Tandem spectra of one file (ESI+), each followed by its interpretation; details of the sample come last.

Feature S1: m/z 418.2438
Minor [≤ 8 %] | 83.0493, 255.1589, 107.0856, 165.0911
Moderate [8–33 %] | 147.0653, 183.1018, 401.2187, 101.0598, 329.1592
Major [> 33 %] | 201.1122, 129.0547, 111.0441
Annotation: Ion formula C20H36NO8+; adduct and structure open. RT = 485 s.
Peak formulas, by exact mass: 83.0493 C5H7O+; 101.0598 C5H9O2+; 111.0441 C6H7O2+; 129.0547 C6H9O3+; 147.0653 C6H11O4+; 183.1018 C10H15O3+; 201.1122 C10H17O4+; 255.1589 C14H23O4+; 329.1592 C16H25O7+ (loss of C4H11NO)

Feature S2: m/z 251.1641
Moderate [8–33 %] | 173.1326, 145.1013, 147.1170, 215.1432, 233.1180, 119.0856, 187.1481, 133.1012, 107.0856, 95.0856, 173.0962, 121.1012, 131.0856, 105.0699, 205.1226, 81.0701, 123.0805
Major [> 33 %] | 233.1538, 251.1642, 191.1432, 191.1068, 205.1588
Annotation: Likely formula C15H22O3 ([M+H]+, ion C15H23O3+). RT = 481 s.
Peak formulas, by exact mass: 81.0701 C6H9+; 95.0856 C7H11+; 105.0699 C8H9+; 107.0856 C8H11+; 119.0856 C9H11+; 121.1012 C9H13+; 123.0805 C8H11O+; 131.0856 C10H11+; 133.1012 C10H13+; 145.1013 C11H13+; 147.1170 C11H15+; 173.0962 C12H13O+ (loss of C3H10O2); 173.1326 C13H17+ (loss of C2H6O3); 187.1481 C14H19+ (loss of CH2O2 + H2O); 191.1068 C12H15O2+ (loss of C3H8O); 191.1432 C13H19O+ (loss of C2H4O2); 205.1226 C13H17O2+ (loss of C2H6O); 205.1588 C14H21O+ (loss of CH2O2); 215.1432 C15H19O+ (loss of 2 H2O); 233.1538 C15H21O2+ (loss of H2O); 251.1642 C15H23O3+ (precursor)

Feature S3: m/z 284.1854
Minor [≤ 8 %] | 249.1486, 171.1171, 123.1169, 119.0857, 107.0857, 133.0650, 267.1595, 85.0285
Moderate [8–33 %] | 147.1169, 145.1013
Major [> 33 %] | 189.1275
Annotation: Ion formula C15H26NO4+; adduct and structure open. RT = 474 s.
Peak formulas, by exact mass: 107.0857 C8H11+; 119.0857 C9H11+; 123.1169 C9H15+; 133.0650 C9H9O+; 145.1013 C11H13+; 147.1169 C11H15+; 171.1171 C13H15+; 189.1275 C13H17O+ (loss of C2H9NO3); 249.1486 C15H21O3+ (loss of H2O + NH3)

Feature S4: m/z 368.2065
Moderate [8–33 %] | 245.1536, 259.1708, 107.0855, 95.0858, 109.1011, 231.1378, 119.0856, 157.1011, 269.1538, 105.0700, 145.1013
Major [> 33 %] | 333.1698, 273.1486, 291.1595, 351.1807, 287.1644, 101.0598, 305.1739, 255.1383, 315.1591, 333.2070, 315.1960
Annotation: Likely formula C19H26O6 ([M+NH4]+, ion C19H30NO6+). RT = 476 s.
Peak formulas, by exact mass: 95.0858 C7H11+; 101.0598 C5H9O2+; 105.0700 C8H9+; 107.0855 C8H11+; 109.1011 C8H13+; 119.0856 C9H11+; 145.1013 C11H13+; 157.1011 C12H13+; 231.1378 C15H19O2+; 245.1536 C16H21O2+; 255.1383 C17H19O2+; 269.1538 C18H21O2+ (loss of CH9NO4); 273.1486 C17H21O3+ (loss of C2H9NO3); 287.1644 C18H23O3+ (loss of CH7NO3); 291.1595 C17H23O4+ (loss of C2H7NO2); 315.1591 C19H23O4+ (loss of 2 H2O + NH3); 333.1698 C19H25O5+ (loss of H2O + NH3); 351.1807 C19H27O6+ (loss of NH3)

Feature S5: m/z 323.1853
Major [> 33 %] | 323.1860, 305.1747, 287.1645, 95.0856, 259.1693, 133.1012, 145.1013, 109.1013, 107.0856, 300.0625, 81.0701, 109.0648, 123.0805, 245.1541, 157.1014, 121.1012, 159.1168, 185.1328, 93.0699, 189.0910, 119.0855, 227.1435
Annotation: Likely formula C18H26O5 ([M+H]+, ion C18H27O5+). RT = 486 s.
Peak formulas, by exact mass: 81.0701 C6H9+; 93.0699 C7H9+; 95.0856 C7H11+; 107.0856 C8H11+; 109.0648 C7H9O+; 109.1013 C8H13+; 119.0855 C9H11+; 121.1012 C9H13+; 123.0805 C8H11O+; 133.1012 C10H13+; 145.1013 C11H13+; 157.1014 C12H13+; 159.1168 C12H15+; 185.1328 C14H17+; 189.0910 C12H13O2+; 227.1435 C16H19O+ (loss of C2H8O4); 245.1541 C16H21O2+ (loss of C2H6O3); 259.1693 C17H23O2+ (loss of CH2O2 + H2O); 287.1645 C18H23O3+ (loss of 2 H2O); 305.1747 C18H25O4+ (loss of H2O); 323.1860 C18H27O5+ (precursor)

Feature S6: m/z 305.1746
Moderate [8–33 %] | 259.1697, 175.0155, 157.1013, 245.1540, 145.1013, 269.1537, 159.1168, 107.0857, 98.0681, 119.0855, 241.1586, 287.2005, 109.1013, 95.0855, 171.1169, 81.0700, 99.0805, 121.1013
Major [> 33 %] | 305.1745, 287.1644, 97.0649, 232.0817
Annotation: Ion formula C18H25O4+; adduct and structure open. RT = 494 s.
Ranked candidates for C18H24O4 [M+H]+: C=C1CCC(C2CC(=O)OC2=O)C(=O)CCC2C1CC2(C)C, p=20%; other, p=80%
Peak formulas, by exact mass: 81.0700 C6H9+; 95.0855 C7H11+; 97.0649 C6H9O+; 99.0805 C6H11O+; 107.0857 C8H11+; 109.1013 C8H13+; 119.0855 C9H11+; 121.1013 C9H13+; 145.1013 C11H13+; 157.1013 C12H13+; 159.1168 C12H15+; 171.1169 C13H15+; 241.1586 C17H21O+ (loss of CH2O2 + H2O); 245.1540 C16H21O2+ (loss of C2H4O2); 259.1697 C17H23O2+ (loss of CH2O2); 269.1537 C18H21O2+ (loss of 2 H2O); 287.1644 C18H23O3+ (loss of H2O); 305.1745 C18H25O4+ (precursor)

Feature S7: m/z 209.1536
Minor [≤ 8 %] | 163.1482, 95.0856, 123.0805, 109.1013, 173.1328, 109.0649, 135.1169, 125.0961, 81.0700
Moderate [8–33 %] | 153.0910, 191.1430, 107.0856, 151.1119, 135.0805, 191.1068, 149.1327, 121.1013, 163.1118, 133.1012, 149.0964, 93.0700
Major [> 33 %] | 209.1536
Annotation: Ion formula C13H21O2+; adduct and structure open. RT = 483 s.
Peak formulas, by exact mass: 81.0700 C6H9+; 93.0700 C7H9+; 95.0856 C7H11+; 107.0856 C8H11+; 109.0649 C7H9O+; 109.1013 C8H13+; 121.1013 C9H13+ (loss of C4H8O2); 123.0805 C8H11O+ (loss of C5H10O); 125.0961 C8H13O+ (loss of C5H8O); 133.1012 C10H13+ (loss of C3H8O2); 135.0805 C9H11O+ (loss of C4H10O); 135.1169 C10H15+ (loss of C3H6O2); 149.0964 C10H13O+ (loss of C3H8O); 149.1327 C11H17+ (loss of C2H4O2); 151.1119 C10H15O+ (loss of C3H6O); 153.0910 C9H13O2+ (loss of C4H8); 163.1118 C11H15O+ (loss of C2H6O); 163.1482 C12H19+ (loss of CH2O2); 173.1328 C13H17+ (loss of 2 H2O); 191.1430 C13H19O+ (loss of H2O); 209.1536 C13H21O2+ (precursor)

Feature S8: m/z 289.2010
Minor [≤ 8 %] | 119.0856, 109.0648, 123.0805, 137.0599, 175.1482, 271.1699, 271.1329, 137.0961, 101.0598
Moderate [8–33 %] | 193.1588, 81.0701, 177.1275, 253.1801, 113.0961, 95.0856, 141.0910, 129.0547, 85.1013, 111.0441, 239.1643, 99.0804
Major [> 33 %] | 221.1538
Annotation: Likely formula C15H28O5 ([M+H]+, ion C15H29O5+). RT = 487 s.
Peak formulas, by exact mass: 81.0701 C6H9+; 85.1013 C6H13+; 95.0856 C7H11+; 99.0804 C6H11O+; 101.0598 C5H9O2+; 109.0648 C7H9O+; 111.0441 C6H7O2+; 113.0961 C7H13O+; 119.0856 C9H11+; 123.0805 C8H11O+; 129.0547 C6H9O3+; 137.0599 C8H9O2+; 137.0961 C9H13O+; 141.0910 C8H13O2+; 175.1482 C13H19+; 177.1275 C12H17O+; 193.1588 C13H21O+ (loss of C2H8O4); 221.1538 C14H21O2+ (loss of CH8O3); 239.1643 C14H23O3+ (loss of CH6O2); 253.1801 C15H25O3+ (loss of 2 H2O)

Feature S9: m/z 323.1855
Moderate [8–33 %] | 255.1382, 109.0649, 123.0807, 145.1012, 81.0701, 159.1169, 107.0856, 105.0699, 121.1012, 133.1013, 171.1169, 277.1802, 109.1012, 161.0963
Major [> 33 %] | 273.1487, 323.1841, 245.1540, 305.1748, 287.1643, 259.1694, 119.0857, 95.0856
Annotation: Ion formula C18H27O5+; adduct and structure open. RT = 495 s.
Peak formulas, by exact mass: 81.0701 C6H9+; 95.0856 C7H11+; 105.0699 C8H9+; 107.0856 C8H11+; 109.0649 C7H9O+; 109.1012 C8H13+; 119.0857 C9H11+; 121.1012 C9H13+; 123.0807 C8H11O+; 133.1013 C10H13+; 145.1012 C11H13+; 159.1169 C12H15+; 161.0963 C11H13O+; 171.1169 C13H15+; 245.1540 C16H21O2+ (loss of C2H6O3); 255.1382 C17H19O2+ (loss of CH8O3); 259.1694 C17H23O2+ (loss of CH2O2 + H2O); 273.1487 C17H21O3+ (loss of CH6O2); 277.1802 C17H25O3+ (loss of CH2O2); 287.1643 C18H23O3+ (loss of 2 H2O); 305.1748 C18H25O4+ (loss of H2O); 323.1841 C18H27O5+ (precursor)

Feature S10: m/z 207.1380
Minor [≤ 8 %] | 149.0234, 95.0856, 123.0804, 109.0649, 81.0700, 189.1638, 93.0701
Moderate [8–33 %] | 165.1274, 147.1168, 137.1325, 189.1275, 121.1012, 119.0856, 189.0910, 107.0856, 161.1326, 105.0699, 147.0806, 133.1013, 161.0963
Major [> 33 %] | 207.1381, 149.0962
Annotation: Ion formula C13H19O2+; adduct and structure open. RT = 473 s.
Peak formulas, by exact mass: 81.0700 C6H9+; 93.0701 C7H9+; 95.0856 C7H11+; 105.0699 C8H9+; 107.0856 C8H11+; 109.0649 C7H9O+ (loss of C6H10O); 119.0856 C9H11+ (loss of C4H8O2); 121.1012 C9H13+ (loss of C4H6O2); 123.0804 C8H11O+ (loss of C5H8O); 133.1013 C10H13+ (loss of C3H6O2); 137.1325 C10H17+ (loss of C3H2O2); 147.0806 C10H11O+ (loss of C3H8O); 147.1168 C11H15+ (loss of C2H4O2); 149.0962 C10H13O+ (loss of C3H6O); 161.0963 C11H13O+ (loss of C2H6O); 161.1326 C12H17+ (loss of CH2O2); 165.1274 C11H17O+ (loss of C2H2O); 189.1275 C13H17O+ (loss of H2O); 207.1381 C13H19O2+ (precursor)

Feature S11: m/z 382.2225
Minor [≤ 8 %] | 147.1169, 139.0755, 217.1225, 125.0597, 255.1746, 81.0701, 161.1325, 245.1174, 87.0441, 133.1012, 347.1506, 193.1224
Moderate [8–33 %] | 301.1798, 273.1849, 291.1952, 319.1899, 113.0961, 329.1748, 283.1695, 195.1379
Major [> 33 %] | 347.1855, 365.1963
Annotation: Likely formula C20H28O6 ([M+NH4]+, ion C20H32NO6+). RT = 491 s.
Peak formulas, by exact mass: 81.0701 C6H9+; 87.0441 C4H7O2+; 113.0961 C7H13O+; 125.0597 C7H9O2+; 139.0755 C8H11O2+; 147.1169 C11H15+; 161.1325 C12H17+; 195.1379 C12H19O2+; 217.1225 C14H17O2+; 255.1746 C18H23O+; 273.1849 C18H25O2+; 283.1695 C19H23O2+ (loss of CH9NO4); 291.1952 C18H27O3+ (loss of C2H5NO3); 301.1798 C19H25O3+ (loss of CH7NO3); 319.1899 C19H27O4+ (loss of CH5NO2); 329.1748 C20H25O4+ (loss of 2 H2O + NH3); 347.1855 C20H27O5+ (loss of H2O + NH3); 365.1963 C20H29O6+ (loss of NH3)

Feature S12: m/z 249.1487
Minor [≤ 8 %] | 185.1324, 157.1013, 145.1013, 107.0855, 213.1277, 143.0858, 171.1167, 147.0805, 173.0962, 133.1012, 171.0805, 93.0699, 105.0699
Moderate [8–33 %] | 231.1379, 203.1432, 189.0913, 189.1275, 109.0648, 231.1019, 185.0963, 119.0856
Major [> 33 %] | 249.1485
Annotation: Likely formula C15H20O3 ([M+H]+, ion C15H21O3+). RT = 484 s.
Peak formulas, by exact mass: 93.0699 C7H9+; 105.0699 C8H9+; 107.0855 C8H11+; 109.0648 C7H9O+; 119.0856 C9H11+; 133.1012 C10H13+; 143.0858 C11H11+; 145.1013 C11H13+; 147.0805 C10H11O+; 157.1013 C12H13+ (loss of C3H8O3); 171.0805 C12H11O+ (loss of C3H10O2); 171.1167 C13H15+ (loss of C2H6O3); 173.0962 C12H13O+ (loss of C3H8O2); 185.0963 C13H13O+ (loss of C2H8O2); 185.1324 C14H17+ (loss of CH2O2 + H2O); 189.0913 C12H13O2+ (loss of C3H8O); 189.1275 C13H17O+ (loss of C2H4O2); 203.1432 C14H19O+ (loss of CH2O2); 213.1277 C15H17O+ (loss of 2 H2O); 231.1379 C15H19O2+ (loss of H2O); 249.1485 C15H21O3+ (precursor)

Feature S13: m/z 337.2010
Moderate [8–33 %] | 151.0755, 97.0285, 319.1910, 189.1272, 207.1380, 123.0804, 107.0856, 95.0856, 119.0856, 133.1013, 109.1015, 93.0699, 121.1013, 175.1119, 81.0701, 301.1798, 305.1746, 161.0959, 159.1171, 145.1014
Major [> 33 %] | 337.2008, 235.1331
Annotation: Ion formula C19H29O5+; adduct and structure open. RT = 487 s.
Peak formulas, by exact mass: 81.0701 C6H9+; 93.0699 C7H9+; 95.0856 C7H11+; 97.0285 C5H5O2+; 107.0856 C8H11+; 109.1015 C8H13+; 119.0856 C9H11+; 121.1013 C9H13+; 123.0804 C8H11O+; 133.1013 C10H13+; 145.1014 C11H13+; 151.0755 C9H11O2+; 159.1171 C12H15+; 161.0959 C11H13O+; 175.1119 C12H15O+; 189.1272 C13H17O+; 207.1380 C13H19O2+; 235.1331 C14H19O3+; 301.1798 C19H25O3+ (loss of 2 H2O); 305.1746 C18H25O4+ (loss of CH4O); 319.1910 C19H27O4+ (loss of H2O); 337.2008 C19H29O5+ (precursor)

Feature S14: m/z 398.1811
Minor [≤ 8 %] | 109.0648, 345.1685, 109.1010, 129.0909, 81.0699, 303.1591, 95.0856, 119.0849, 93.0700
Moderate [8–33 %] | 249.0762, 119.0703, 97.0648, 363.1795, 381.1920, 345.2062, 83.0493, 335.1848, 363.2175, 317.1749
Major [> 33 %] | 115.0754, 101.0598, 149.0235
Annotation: Likely formula C19H24O8 ([M+NH4]+, ion C19H28NO8+). RT = 490 s.
Peak formulas, by exact mass: 81.0699 C6H9+; 83.0493 C5H7O+; 93.0700 C7H9+; 95.0856 C7H11+; 97.0648 C6H9O+; 101.0598 C5H9O2+; 109.0648 C7H9O+; 109.1010 C8H13+; 115.0754 C6H11O2+; 119.0703 C5H11O3+; 119.0849 C9H11+; 129.0909 C7H13O2+; 149.0235 C8H5O3+; 249.0762 C13H13O5+; 303.1591 C18H23O4+ (loss of CH5NO4)

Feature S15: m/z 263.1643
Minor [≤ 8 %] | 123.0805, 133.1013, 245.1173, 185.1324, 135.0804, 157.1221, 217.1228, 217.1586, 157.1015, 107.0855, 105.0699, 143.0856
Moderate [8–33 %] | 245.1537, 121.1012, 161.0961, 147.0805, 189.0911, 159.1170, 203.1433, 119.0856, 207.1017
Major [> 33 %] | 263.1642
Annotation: Ion formula C16H23O3+; adduct and structure open. RT = 492 s.
Peak formulas, by exact mass: 105.0699 C8H9+; 107.0855 C8H11+; 119.0856 C9H11+; 121.1012 C9H13+; 123.0805 C8H11O+; 133.1013 C10H13+; 135.0804 C9H11O+; 143.0856 C11H11+; 147.0805 C10H11O+; 157.1015 C12H13+; 157.1221 C9H17O2+; 159.1170 C12H15+; 161.0961 C11H13O+; 185.1324 C14H17+ (loss of C2H6O3); 189.0911 C12H13O2+ (loss of C4H10O); 203.1433 C14H19O+ (loss of C2H4O2); 207.1017 C12H15O3+ (loss of C4H8); 217.1228 C14H17O2+ (loss of C2H6O); 217.1586 C15H21O+ (loss of CH2O2); 245.1537 C16H21O2+ (loss of H2O); 263.1642 C16H23O3+ (precursor)

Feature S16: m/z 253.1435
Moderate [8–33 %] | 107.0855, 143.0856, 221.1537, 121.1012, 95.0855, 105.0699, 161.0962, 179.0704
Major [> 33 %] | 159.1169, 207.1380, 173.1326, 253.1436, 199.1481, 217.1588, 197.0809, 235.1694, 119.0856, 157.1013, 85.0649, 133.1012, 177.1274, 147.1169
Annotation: Likely formula C14H20O4 ([M+H]+, ion C14H21O4+). RT = 484 s.
Peak formulas, by exact mass: 85.0649 C5H9O+; 95.0855 C7H11+; 105.0699 C8H9+; 107.0855 C8H11+; 119.0856 C9H11+; 121.1012 C9H13+; 133.1012 C10H13+; 143.0856 C11H11+; 147.1169 C11H15+; 157.1013 C12H13+ (loss of C2H8O4); 159.1169 C12H15+ (loss of C2H6O4); 161.0962 C11H13O+ (loss of C3H8O3); 173.1326 C13H17+ (loss of CH4O4); 177.1274 C12H17O+ (loss of C2H4O3); 179.0704 C10H11O3+ (loss of C4H10O); 197.0809 C10H13O4+ (loss of C4H8); 207.1380 C13H19O2+ (loss of CH2O2); 253.1436 C14H21O4+ (precursor)

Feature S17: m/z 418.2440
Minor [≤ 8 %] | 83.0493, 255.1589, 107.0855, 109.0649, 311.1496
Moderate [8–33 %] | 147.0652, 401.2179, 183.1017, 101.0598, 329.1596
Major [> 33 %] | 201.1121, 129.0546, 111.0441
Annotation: Ion formula C20H36NO8+; adduct and structure open. RT = 492 s.
Peak formulas, by exact mass: 83.0493 C5H7O+; 101.0598 C5H9O2+; 111.0441 C6H7O2+; 129.0546 C6H9O3+; 147.0652 C6H11O4+; 183.1017 C10H15O3+; 201.1121 C10H17O4+; 255.1589 C14H23O4+; 329.1596 C16H25O7+ (loss of C4H11NO); 401.2179 C20H33O8+ (loss of NH3)

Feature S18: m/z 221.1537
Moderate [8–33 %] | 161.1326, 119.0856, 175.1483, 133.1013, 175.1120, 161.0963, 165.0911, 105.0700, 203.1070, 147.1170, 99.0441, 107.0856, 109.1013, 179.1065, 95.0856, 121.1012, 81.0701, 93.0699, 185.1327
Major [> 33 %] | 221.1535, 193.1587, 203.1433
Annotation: Ion formula C14H21O2+; adduct and structure open. RT = 489 s.
Peak formulas, by exact mass: 81.0701 C6H9+; 93.0699 C7H9+; 95.0856 C7H11+; 99.0441 C5H7O2+; 105.0700 C8H9+; 107.0856 C8H11+; 109.1013 C8H13+; 119.0856 C9H11+; 121.1012 C9H13+; 133.1013 C10H13+ (loss of C4H8O2); 147.1170 C11H15+ (loss of C3H6O2); 161.0963 C11H13O+ (loss of C3H8O); 161.1326 C12H17+ (loss of C2H4O2); 165.0911 C10H13O2+ (loss of C4H8); 175.1120 C12H15O+ (loss of C2H6O); 175.1483 C13H19+ (loss of CH2O2); 179.1065 C11H15O2+ (loss of C3H6); 185.1327 C14H17+ (loss of 2 H2O); 193.1587 C13H21O+ (loss of CO); 203.1433 C14H19O+ (loss of H2O); 221.1535 C14H21O2+ (precursor)

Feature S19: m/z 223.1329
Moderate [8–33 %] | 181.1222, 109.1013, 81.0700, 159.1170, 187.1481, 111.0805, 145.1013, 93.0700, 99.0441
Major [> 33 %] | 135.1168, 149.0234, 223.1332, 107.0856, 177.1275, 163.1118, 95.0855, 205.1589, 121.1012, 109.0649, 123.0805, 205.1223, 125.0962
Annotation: Ion formula C13H19O3+; adduct and structure open. RT = 488 s.
Peak formulas, by exact mass: 81.0700 C6H9+; 93.0700 C7H9+; 95.0855 C7H11+; 99.0441 C5H7O2+; 107.0856 C8H11+; 109.0649 C7H9O+; 109.1013 C8H13+; 111.0805 C7H11O+; 121.1012 C9H13+; 123.0805 C8H11O+; 125.0962 C8H13O+ (loss of C5H6O2); 135.1168 C10H15+ (loss of C3H4O3); 145.1013 C11H13+ (loss of C2H6O3); 159.1170 C12H15+ (loss of CH2O2 + H2O); 163.1118 C11H15O+ (loss of C2H4O2); 177.1275 C12H17O+ (loss of CH2O2); 181.1222 C11H17O2+ (loss of C2H2O); 205.1223 C13H17O2+ (loss of H2O); 223.1332 C13H19O3+ (precursor)

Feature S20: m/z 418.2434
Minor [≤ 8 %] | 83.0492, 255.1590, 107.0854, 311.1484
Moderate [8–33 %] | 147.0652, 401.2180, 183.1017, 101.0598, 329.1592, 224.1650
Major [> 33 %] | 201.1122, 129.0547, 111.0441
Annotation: Ion formula C20H36NO8+; adduct and structure open. RT = 480 s.
Peak formulas, by exact mass: 83.0492 C5H7O+; 101.0598 C5H9O2+; 111.0441 C6H7O2+; 129.0547 C6H9O3+; 147.0652 C6H11O4+; 183.1017 C10H15O3+; 201.1122 C10H17O4+; 224.1650 C13H22NO2+; 255.1590 C14H23O4+; 329.1592 C16H25O7+ (loss of C4H11NO); 401.2180 C20H33O8+ (loss of NH3)

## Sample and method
Source given for the study: environmental samples
MS platform: Q Exactive
Study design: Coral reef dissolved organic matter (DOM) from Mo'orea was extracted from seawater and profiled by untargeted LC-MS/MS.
Method: Q Exactive LC-MS/MS, PPL extract
Setting: coral reef, Mo'orea
Material: seawater DOM (PPL extract)
Project: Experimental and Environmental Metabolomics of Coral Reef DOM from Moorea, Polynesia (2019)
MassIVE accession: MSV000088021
